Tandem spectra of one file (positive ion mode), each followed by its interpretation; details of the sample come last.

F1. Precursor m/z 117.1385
major: m/z 100.112 [C6H14N+]
moderate: m/z 55.054 [C4H7+]; 72.081 [C4H10N+]
minor: m/z 59.049
Annotation?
Likely formula C6H16N2 ([M+H]+, ion C6H17N2+). Likely class: Organonitrogen compounds. tR 9.3 min.

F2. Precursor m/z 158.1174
major: m/z 56.050 [C3H6N+]; 112.112 [C7H14N+]
moderate: m/z 69.070 [C5H9+]; 86.096 [C5H12N+]; 102.055 [C4H8NO2+]; 158.117 [C8H16NO2+ (precursor)]
minor: m/z 70.065 [C4H8N+]
What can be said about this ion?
Likely formula C8H15NO2 ([M+H]+, ion C8H16NO2+). tR 9.2 min.
Possible structures for C8H15NO2 [M+H]+ (probability): 2-(ethenylamino)-4-methylpentanoic acid, C=CNC(CC(C)C)C(=O)O: 13%; 2-methyl-4-(2-methylpropyl)-1,3-oxazolidin-5-one, CC(C)CC1NC(C)OC1=O: 4%; none of these: 83%

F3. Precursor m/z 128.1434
major: m/z 128.143 [C8H18N+ (precursor)]
moderate: m/z 100.112 [C6H14N+]; 111.091
minor: m/z 70.065 [C4H8N+]; 72.081 [C4H10N+]
Best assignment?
The ion is C8H18N+. Likely class: Organonitrogen compounds. tR 9.3 min.
Possible structures (probability): 1-butyl-1-methylazetidin-1-ium, CCCC[N+]1(C)CCC1 as [M]+: 30%; 1-butylpyrrolidine, CCCCN1CCCC1 as [M+H]+: 6%; none of these: 64%

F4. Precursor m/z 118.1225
major: m/z 100.112 [C6H14N+]; 118.123 [C6H16NO+ (precursor)]
moderate: m/z 72.081 [C4H10N+]
minor: m/z 55.055 [C4H7+]; 58.065 [C3H8N+]; 59.073; 73.065 [C4H9O+]; 74.096 [C4H12N+]; 86.096 [C5H12N+]; 101.115
Identity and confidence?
Likely formula C6H15NO ([M+H]+, ion C6H16NO+). tR 9.3 min.
Possible structures for C6H15NO [M+H]+ (probability): N,N-Diethylethanolamine, CCN(CC)CCO: 38%; 3-(ethylamino)butan-2-ol, CCNC(C)C(C)O: 7%; none of these: 55%

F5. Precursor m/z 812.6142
major: m/z 184.073 [C5H15NO4P+]
moderate: m/z 86.096 [C5H12N+]; 125.000 [C2H6O4P+]
minor: m/z 60.081 [C3H10N+]; 98.984 [H4O4P+]; 812.609 [C46H87NO8P+ (precursor)]
What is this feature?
phosphatidylcholine; PC 38:3; C46H86NO8P; [M+H]+. tR 9.3 min.

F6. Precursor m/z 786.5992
major: m/z 184.073 [C5H15NO4P+]
moderate: m/z 86.096 [C5H12N+]; 125.000 [C2H6O4P+]
minor: m/z 60.081 [C3H10N+]; 71.073
Annotation?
[M+H]+ of PC 36:2, C44H84NO8P (rule-based lipid annotation). tR 9.3 min.

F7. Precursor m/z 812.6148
major: m/z 184.073 [C5H15NO4P+]
moderate: m/z 86.096 [C5H12N+]; 125.000 [C2H6O4P+]
minor: m/z 60.081 [C3H10N+]
What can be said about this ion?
Level 3: PC 38:3 | C46H86NO8P | [M+H]+. tR 9.2 min.

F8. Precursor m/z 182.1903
major: m/z 182.190 [C12H24N+ (precursor)]
moderate: m/z 55.054 [C4H7+]; 83.085 [C6H11+]; 100.112 [C6H14N+]; 116.972; 139.988
minor: m/z 69.030; 100.106; 140.997
Annotation?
The ion is C12H24N+. tR 9.3 min.

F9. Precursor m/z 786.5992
major: m/z 184.073 [C5H15NO4P+]
moderate: m/z 86.096 [C5H12N+]; 125.000 [C2H6O4P+]
minor: m/z 60.081 [C3H10N+]; 786.599 [C44H85NO8P+ (precursor)]
What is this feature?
Fragments are those of a phosphatidylcholine. Mass fits PC 36:2, C44H84NO8P, as [M+H]+. tR 9.3 min.

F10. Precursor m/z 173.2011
major: m/z 100.112 [C6H14N+]; 128.143 [C8H18N+]
moderate: m/z 72.081 [C4H10N+]; 86.096 [C5H12N+]
minor: m/z 55.054 [C4H7+]; 173.201 [C10H25N2+ (precursor)]
Annotation?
Likely formula C10H24N2 ([M+H]+, ion C10H25N2+). Likely class: Organonitrogen compounds. tR 9.2 min.
Possible structures for C10H24N2 [M+H]+ (probability): 1-N,1-N,3-N-triethylbutane-1,3-diamine, CCNC(C)CCN(CC)CC: 14%; none of these: 86%

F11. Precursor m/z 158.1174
major: m/z 56.050 [C3H6N+]; 112.112 [C7H14N+]
moderate: m/z 69.046; 69.070 [C5H9+]; 71.085 [C5H11+]; 86.096 [C5H12N+]; 102.055 [C4H8NO2+]; 158.118 [C8H16NO2+ (precursor)]
minor: m/z 84.972; 94.880; 97.083
What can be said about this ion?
Likely formula C8H15NO2 ([M+H]+, ion C8H16NO2+). tR 9.3 min.
Possible structures for C8H15NO2 [M+H]+ (probability): 2-(ethenylamino)-4-methylpentanoic acid, C=CNC(CC(C)C)C(=O)O: 12%; 2-methyl-4-(2-methylpropyl)-1,3-oxazolidin-5-one, CC(C)CC1NC(C)OC1=O: 4%; none of these: 84%

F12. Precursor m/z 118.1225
major: m/z 100.112 [C6H14N+]; 118.123 [C6H16NO+ (precursor)]
moderate: m/z 72.081 [C4H10N+]
minor: m/z 55.054 [C4H7+]; 58.065 [C3H8N+]; 59.073; 73.065 [C4H9O+]; 74.096 [C4H12N+]; 101.115
Identity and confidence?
Likely formula C6H15NO ([M+H]+, ion C6H16NO+). tR 9.2 min.
Possible structures for C6H15NO [M+H]+ (probability): N,N-Diethylethanolamine, CCN(CC)CCO: 37%; 3-(ethylamino)butan-2-ol, CCNC(C)C(C)O: 7%; none of these: 56%

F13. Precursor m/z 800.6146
major: m/z 184.073 [C5H15NO4P+]
moderate: m/z 86.096 [C5H12N+]; 125.000 [C2H6O4P+]
minor: m/z 60.081 [C3H10N+]; 772.490
Identity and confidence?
The ion is C45H87NO8P+. Likely class: Glycerophospholipids. tR 9.2 min.

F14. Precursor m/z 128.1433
major: m/z 128.143 [C8H18N+ (precursor)]
moderate: m/z 72.081 [C4H10N+]; 100.112 [C6H14N+]
minor: m/z 55.054 [C4H7+]; 60.073; 86.096 [C5H12N+]; 102.990
Best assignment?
The ion is C8H18N+. tR 9.3 min.

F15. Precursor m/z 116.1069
major: m/z 98.096 [C6H12N+]; 116.107 [C6H14NO+ (precursor)]
moderate: m/z 70.065 [C4H8N+]; 74.096 [C4H12N+]; 75.100; 81.070 [C6H9+]
minor: m/z 57.070 [C4H9+]; 98.071
What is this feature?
The ion is C6H14NO+. tR 9.3 min.

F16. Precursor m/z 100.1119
major: m/z 55.054 [C4H7+]; 100.112 [C6H14N+ (precursor)]
moderate: m/z 72.081 [C4H10N+]; 83.085 [C6H11+]
minor: m/z 58.065 [C3H8N+]; 85.088
Annotation?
The ion is C6H14N+. Likely class: Organonitrogen compounds. tR 9.3 min.

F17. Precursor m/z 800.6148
major: m/z 184.073 [C5H15NO4P+]
moderate: m/z 86.096 [C5H12N+]; 125.000 [C2H6O4P+]
minor: m/z 60.081 [C3H10N+]; 800.612 [C45H87NO8P+ (precursor)]
Annotation?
The ion is C45H87NO8P+. Likely class: Glycerophospholipids. tR 9.3 min.

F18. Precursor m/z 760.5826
major: m/z 184.073 [C5H15NO4P+]
moderate: m/z 86.096 [C5H12N+]; 91.070; 125.000 [C2H6O4P+]
minor: m/z 52.044; 63.962; 227.799; 592.139; 621.980; 726.829
What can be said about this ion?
Level 3: PC 34:1 | C42H82NO8P | [M+H]+. tR 9.2 min.

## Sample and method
Organism: Mus musculus
MS platform: Q Exactive
Extract: 70% methanol
Material: liver
Data set: BAAT knockout mouse metabolome
Keywords: Mouse, bile acid, BAAT
Accession: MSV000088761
